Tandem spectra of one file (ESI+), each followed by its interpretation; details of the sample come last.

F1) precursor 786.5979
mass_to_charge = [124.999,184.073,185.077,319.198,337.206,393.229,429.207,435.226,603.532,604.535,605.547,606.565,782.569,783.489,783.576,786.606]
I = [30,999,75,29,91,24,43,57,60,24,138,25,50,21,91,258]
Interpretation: PC 36:2, C44H84NO8P, [M+H]+; phosphatidylcholine by its class-specific fragments. It comes off at 6.3 min.
Peak formulas, by exact mass: 184.073: C5H15NO4P+ | 603.532: C39H71O4+ | 605.547: C39H73O4+ | 786.606: C44H85NO8P+ (precursor)

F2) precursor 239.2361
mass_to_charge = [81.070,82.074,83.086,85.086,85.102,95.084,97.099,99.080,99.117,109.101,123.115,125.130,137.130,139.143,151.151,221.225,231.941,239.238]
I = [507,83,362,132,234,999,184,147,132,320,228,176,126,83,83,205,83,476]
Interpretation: The ion is C16H31O+. Class: Fatty Acyls. Possibly formed in the source. It comes off at 7.7 min.
Peak formulas, by exact mass: 81.070: C6H9+ | 83.086: C6H11+ | 95.084: C7H11+ | 99.080: C6H11O+ | 99.117: C7H15+ | 109.101: C8H13+ | 123.115: C9H15+ | 221.225: C16H29+ (H2O lost) | 239.238: C16H31O+ (precursor)

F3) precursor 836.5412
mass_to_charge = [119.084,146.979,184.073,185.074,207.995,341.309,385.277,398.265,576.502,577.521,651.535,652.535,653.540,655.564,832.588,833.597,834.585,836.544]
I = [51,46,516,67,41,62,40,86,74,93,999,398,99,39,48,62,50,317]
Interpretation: Ion C46H79NO10P+, likely [M+H]+ of C46H78NO10P; structure open. It comes off at 9.0 min.
Peak formulas, by exact mass: 119.084: C9H11+ | 184.073: C5H15NO4P+ | 836.544: C46H79NO10P+ (precursor)

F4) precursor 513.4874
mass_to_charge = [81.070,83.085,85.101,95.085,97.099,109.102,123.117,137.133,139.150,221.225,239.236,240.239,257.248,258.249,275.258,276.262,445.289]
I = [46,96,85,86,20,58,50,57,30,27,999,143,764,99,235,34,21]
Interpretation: The ion is C32H65O4+. It comes off at 7.7 min.
Peak formulas, by exact mass: 81.070: C6H9+ | 83.085: C6H11+ | 85.101: C6H13+ | 95.085: C7H11+ | 109.102: C8H13+ | 123.117: C9H15+ | 137.133: C10H17+ | 239.236: C16H31O+ | 257.248: C16H33O2+ | 275.258: C16H35O3+

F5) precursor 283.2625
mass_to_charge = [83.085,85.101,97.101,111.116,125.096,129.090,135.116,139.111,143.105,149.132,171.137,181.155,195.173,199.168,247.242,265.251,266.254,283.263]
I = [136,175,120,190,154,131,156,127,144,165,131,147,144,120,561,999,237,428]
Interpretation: The ion is C18H35O2+. It comes off at 8.0 min.
Peak formulas, by exact mass: 83.085: C6H11+ | 85.101: C6H13+ | 97.101: C7H13+ | 111.116: C8H15+ | 125.096: C8H13O+ | 129.090: C7H13O2+ | 135.116: C10H15+ | 139.111: C9H15O+ | 143.105: C8H15O2+ | 149.132: C11H17+ | 171.137: C10H19O2+ | 195.173: C13H23O+ (C5H12O lost) | 199.168: C12H23O2+ (C6H12 lost) | 247.242: C18H31+ (2 H2O lost) | 265.251: C18H33O+ (H2O lost) | 283.263: C18H35O2+ (precursor)

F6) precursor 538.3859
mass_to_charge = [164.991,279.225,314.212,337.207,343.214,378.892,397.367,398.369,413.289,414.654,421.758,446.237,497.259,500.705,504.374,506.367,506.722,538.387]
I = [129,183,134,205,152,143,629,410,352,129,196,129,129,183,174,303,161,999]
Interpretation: Fragments are those of a lysophosphatidylethanolamine. Mass fits LPE 22:0, C27H56NO7P, as [M+H]+. It comes off at 7.7 min.
Peak formulas, by exact mass: 397.367: C25H49O3+ | 538.387: C27H57NO7P+ (precursor)

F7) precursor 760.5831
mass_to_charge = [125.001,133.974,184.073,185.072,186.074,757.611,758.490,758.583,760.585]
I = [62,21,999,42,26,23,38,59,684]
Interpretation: [M+H]+ of PC 34:1, C42H82NO8P (rule-based lipid annotation). It comes off at 6.6 min.
Peak formulas, by exact mass: 125.001: C2H6O4P+ | 184.073: C5H15NO4P+ | 760.585: C42H83NO8P+ (precursor)

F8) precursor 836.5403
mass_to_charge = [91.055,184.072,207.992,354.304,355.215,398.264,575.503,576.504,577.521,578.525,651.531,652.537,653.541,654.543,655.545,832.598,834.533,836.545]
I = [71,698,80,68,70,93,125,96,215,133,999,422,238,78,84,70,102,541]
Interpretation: Lipid: PS 40:6 (C46H78NO10P, [M+H]+). It comes off at 7.2 min.
Peak formulas, by exact mass: 91.055: C7H7+ | 575.503: C37H67O4+ | 655.545: C39H75O7+ | 836.545: C46H79NO10P+ (precursor)

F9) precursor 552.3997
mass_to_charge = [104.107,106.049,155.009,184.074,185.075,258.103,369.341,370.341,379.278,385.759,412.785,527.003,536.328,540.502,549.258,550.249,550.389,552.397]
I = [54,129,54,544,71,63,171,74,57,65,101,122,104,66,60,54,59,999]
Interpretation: [M+H]+ of LPC 20:0, C28H58NO7P (rule-based lipid annotation). Branching and the place of the chain on the backbone are not determined. It comes off at 6.6 min.
Peak formulas, by exact mass: 104.107: C5H14NO+ | 106.049: C3H8NO3+ | 184.074: C12H10NO+ | 552.397: C28H59NO7P+ (precursor)

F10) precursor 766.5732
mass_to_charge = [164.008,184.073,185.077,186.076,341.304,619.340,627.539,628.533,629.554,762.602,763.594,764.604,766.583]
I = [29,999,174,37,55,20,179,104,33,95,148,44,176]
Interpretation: Level 3: PC O-36:5 | C44H80NO7P | [M+H]+. It comes off at 9.2 min.
Peak formulas, by exact mass: 184.073: C5H15NO4P+ | 341.304: C21H41O3+

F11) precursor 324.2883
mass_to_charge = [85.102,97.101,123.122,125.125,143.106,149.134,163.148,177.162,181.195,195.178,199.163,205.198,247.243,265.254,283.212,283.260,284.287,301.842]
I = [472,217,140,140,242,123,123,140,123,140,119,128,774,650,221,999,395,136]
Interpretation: The ion is C20H38NO2+. It comes off at 8.1 min.
Peak formulas, by exact mass: 85.102: C6H13+ | 97.101: C7H13+ | 143.106: C8H15O2+ | 163.148: C12H19+ | 177.162: C13H21+ | 181.195: C13H25+ | 247.243: C18H31+ (C2H7NO2 lost) | 283.260: C18H35O2+ (C2H3N lost)

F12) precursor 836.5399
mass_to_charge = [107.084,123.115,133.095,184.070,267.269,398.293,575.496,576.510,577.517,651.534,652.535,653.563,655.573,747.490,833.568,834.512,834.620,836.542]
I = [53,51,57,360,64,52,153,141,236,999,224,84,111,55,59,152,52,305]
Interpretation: Fragments are those of a phosphatidylserine. Mass fits PS 40:6, C46H78NO10P, as [M+H]+. It comes off at 6.7 min.
Peak formulas, by exact mass: 267.269: C18H35O+ | 577.517: C37H69O4+ | 747.490: C43H72O8P+ (C3H7NO2 lost) | 836.542: C46H79NO10P+ (precursor)

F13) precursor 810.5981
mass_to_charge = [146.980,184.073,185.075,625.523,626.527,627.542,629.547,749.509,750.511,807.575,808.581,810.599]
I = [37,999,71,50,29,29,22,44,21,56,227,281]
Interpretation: Ion C46H85NO8P+, likely [M+H]+ of C46H84NO8P; structure open. Class: Glycerophospholipids. It comes off at 7.9 min.
Peak formulas, by exact mass: 184.073: C5H15NO4P+ | 810.599: C46H85NO8P+ (precursor)

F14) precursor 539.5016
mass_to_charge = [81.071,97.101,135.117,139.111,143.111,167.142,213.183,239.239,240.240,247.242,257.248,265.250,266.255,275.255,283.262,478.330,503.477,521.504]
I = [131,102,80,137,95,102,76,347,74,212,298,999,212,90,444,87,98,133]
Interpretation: The ion is C34H67O4+. Class: Fatty Acyls. It comes off at 8.0 min.
Peak formulas, by exact mass: 81.071: C6H9+ | 97.101: C7H13+ | 135.117: C10H15+ | 139.111: C9H15O+ | 167.142: C11H19O+ | 213.183: C13H25O2+ | 247.242: C18H31+ | 257.248: C16H33O2+ | 265.250: C18H33O+ | 283.262: C18H35O2+ | 503.477: C34H63O2+ (2 H2O lost)

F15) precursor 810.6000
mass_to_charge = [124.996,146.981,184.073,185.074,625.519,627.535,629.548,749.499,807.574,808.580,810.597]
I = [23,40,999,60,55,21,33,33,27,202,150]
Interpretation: Ion C46H85NO8P+, likely [M+H]+ of C46H84NO8P; structure open. It comes off at 7.3 min.
Peak formulas, by exact mass: 184.073: C5H15NO4P+ | 810.597: C46H85NO8P+ (precursor)

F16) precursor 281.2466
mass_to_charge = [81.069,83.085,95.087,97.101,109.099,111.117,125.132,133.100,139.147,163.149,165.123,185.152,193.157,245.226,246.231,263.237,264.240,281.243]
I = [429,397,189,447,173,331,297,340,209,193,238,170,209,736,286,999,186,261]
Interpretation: The ion is C18H33O2+. It comes off at 7.1 min.
Peak formulas, by exact mass: 81.069: C6H9+ | 83.085: C6H11+ | 97.101: C7H13+ | 111.117: C8H15+ | 125.132: C9H17+ | 133.100: C10H13+ | 139.147: C10H19+ | 185.152: C11H21O2+ (C7H12 lost) | 193.157: C13H21O+ (C5H12O lost) | 245.226: C18H29+ (2 H2O lost) | 263.237: C18H31O+ (H2O lost)

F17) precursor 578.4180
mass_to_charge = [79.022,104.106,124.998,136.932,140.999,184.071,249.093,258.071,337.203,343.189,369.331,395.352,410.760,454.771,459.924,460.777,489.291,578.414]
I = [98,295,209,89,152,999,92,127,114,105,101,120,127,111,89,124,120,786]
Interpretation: [M+H]+ of LPC 22:1, C30H60NO7P (rule-based lipid annotation). It comes off at 6.8 min.
Peak formulas, by exact mass: 104.106: C5H14NO+ | 124.998: C2H6O4P+ | 184.071: C5H15NO4P+ | 343.189: C14H32O7P+ | 395.352: C25H47O3+ | 578.414: C30H61NO7P+ (precursor)

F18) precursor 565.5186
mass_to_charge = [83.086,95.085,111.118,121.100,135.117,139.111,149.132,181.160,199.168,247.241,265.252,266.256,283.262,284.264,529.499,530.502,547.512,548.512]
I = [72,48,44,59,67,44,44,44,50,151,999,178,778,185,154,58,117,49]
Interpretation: The ion is C36H69O4+. It comes off at 8.0 min.
Peak formulas, by exact mass: 83.086: C6H11+ | 95.085: C7H11+ | 111.118: C8H15+ | 121.100: C9H13+ | 135.117: C10H15+ | 139.111: C9H15O+ | 149.132: C11H17+ | 199.168: C12H23O2+ | 247.241: C18H31+ | 265.252: C18H33O+ | 283.262: C18H35O2+ | 529.499: C36H65O2+ (2 H2O lost)

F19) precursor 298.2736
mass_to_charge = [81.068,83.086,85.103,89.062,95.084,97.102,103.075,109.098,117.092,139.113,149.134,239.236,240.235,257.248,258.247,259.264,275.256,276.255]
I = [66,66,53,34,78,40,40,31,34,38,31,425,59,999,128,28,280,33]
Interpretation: The ion is C18H36NO2+. It comes off at 7.8 min.
Peak formulas, by exact mass: 83.086: C6H11+ | 95.084: C7H11+ | 239.236: C16H31O+ (C2H5NO lost) | 257.248: C16H33O2+ (C2H3N lost)

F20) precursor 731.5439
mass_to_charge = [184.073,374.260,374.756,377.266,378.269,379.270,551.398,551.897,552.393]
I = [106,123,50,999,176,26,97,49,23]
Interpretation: The ion is C42H76NaO8+. It comes off at 6.1 min.
Peak formulas, by exact mass: 184.073: C9H12O4+• | 374.260: C27H34O+•

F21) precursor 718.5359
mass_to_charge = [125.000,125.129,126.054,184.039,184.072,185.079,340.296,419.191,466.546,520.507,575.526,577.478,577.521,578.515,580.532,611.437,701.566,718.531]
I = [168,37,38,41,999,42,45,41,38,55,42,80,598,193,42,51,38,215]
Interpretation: The ion is C39H77NO8P+. It comes off at 8.8 min.
Peak formulas, by exact mass: 125.000: C2H6O4P+ | 184.039: C11H6NO2+ | 184.072: C5H15NO4P+ | 185.079: C9H13O4+ | 520.507: C34H66NO2+ | 577.478: C36H65O5+ | 577.521: C37H69O4+ | 718.531: C39H77NO8P+ (precursor)

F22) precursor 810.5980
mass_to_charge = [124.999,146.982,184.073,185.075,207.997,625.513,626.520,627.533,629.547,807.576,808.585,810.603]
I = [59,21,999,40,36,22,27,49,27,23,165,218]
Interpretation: Ion C46H85NO8P+, likely [M+H]+ of C46H84NO8P; structure open. It comes off at 8.6 min.
Peak formulas, by exact mass: 124.999: C2H6O4P+ | 184.073: C5H15NO4P+ | 627.533: C41H71O4+ | 810.603: C46H85NO8P+ (precursor)

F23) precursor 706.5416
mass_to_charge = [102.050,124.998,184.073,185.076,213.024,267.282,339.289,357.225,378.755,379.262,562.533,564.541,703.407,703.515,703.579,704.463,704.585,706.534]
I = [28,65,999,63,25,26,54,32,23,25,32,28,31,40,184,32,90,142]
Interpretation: Ion C38H77NO8P+, likely [M+H]+ of C38H76NO8P; structure open. Class: Glycerophospholipids. It comes off at 8.2 min.
Peak formulas, by exact mass: 124.998: C2H6O4P+ | 184.073: C5H15NO4P+ | 339.289: C21H39O3+ | 706.534: C38H77NO8P+ (precursor)

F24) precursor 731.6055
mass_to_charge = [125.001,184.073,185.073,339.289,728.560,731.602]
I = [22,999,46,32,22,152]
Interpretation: Fragments are those of a sphingomyelin. Mass fits SM 36:1;O2, C41H83N2O6P, as [M+H]+. It comes off at 9.4 min.
Peak formulas, by exact mass: 184.073: C5H15NO4P+ | 731.602: C41H84N2O6P+ (precursor)

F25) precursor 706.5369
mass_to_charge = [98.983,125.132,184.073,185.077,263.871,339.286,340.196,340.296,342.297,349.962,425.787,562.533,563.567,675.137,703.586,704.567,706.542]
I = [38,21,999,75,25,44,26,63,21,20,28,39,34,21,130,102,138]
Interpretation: [M+H]+ of PC 30:0, C38H76NO8P (rule-based lipid annotation). It comes off at 8.9 min.
Peak formulas, by exact mass: 184.073: C5H15NO4P+ | 339.286: C21H39O3+ | 706.542: C38H77NO8P+ (precursor)

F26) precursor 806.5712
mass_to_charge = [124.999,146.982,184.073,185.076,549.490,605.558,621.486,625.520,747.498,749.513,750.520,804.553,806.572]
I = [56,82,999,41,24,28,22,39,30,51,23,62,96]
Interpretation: Ion C46H81NO8P+, likely [M+H]+ of C46H80NO8P; structure open. It comes off at 9.1 min.
Peak formulas, by exact mass: 124.999: C2H6O4P+ | 184.073: C5H15NO4P+ | 749.513: C43H74O8P+ (C3H7N lost) | 806.572: C46H81NO8P+ (precursor)

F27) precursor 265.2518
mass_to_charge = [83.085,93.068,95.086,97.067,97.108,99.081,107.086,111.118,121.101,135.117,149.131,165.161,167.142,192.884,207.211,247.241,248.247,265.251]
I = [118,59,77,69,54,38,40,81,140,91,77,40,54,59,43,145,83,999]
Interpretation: [M+H-H2O]+ of FA 18:1, C18H34O2. It comes off at 8.0 min.
Peak formulas, by exact mass: 83.085: C6H11+ | 95.086: C7H11+ | 99.081: C6H11O+ | 107.086: C8H11+ | 121.101: C9H13+ | 135.117: C10H15+ | 149.131: C11H17+ | 167.142: C11H19O+ (C7H14 lost) | 207.211: C15H27+ (C3H6O lost) | 247.241: C18H31+ (H2O lost) | 265.251: C18H33O+ (precursor)

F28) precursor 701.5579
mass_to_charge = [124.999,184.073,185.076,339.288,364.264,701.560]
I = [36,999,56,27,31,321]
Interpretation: sphingomyelin; SM 34:2;O2; C39H77N2O6P; [M+H]+. It comes off at 9.4 min.
Peak formulas, by exact mass: 184.073: C5H15NO4P+ | 701.560: C39H78N2O6P+ (precursor)

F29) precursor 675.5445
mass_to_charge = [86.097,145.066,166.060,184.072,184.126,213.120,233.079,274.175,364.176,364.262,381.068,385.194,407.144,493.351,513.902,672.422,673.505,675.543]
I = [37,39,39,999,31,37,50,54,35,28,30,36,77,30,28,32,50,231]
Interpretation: [M+H]+ of SM 32:1;O2, C37H75N2O6P (rule-based lipid annotation). It comes off at 9.2 min.
Peak formulas, by exact mass: 184.072: C5H15NO4P+ | 675.543: C37H76N2O6P+ (precursor)

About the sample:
Source: Mus musculus
Acquired on: Bruker impact HD (Q-TOF)
Study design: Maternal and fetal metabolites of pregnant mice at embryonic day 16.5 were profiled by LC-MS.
Time: embryonic day 16.5
Dataset: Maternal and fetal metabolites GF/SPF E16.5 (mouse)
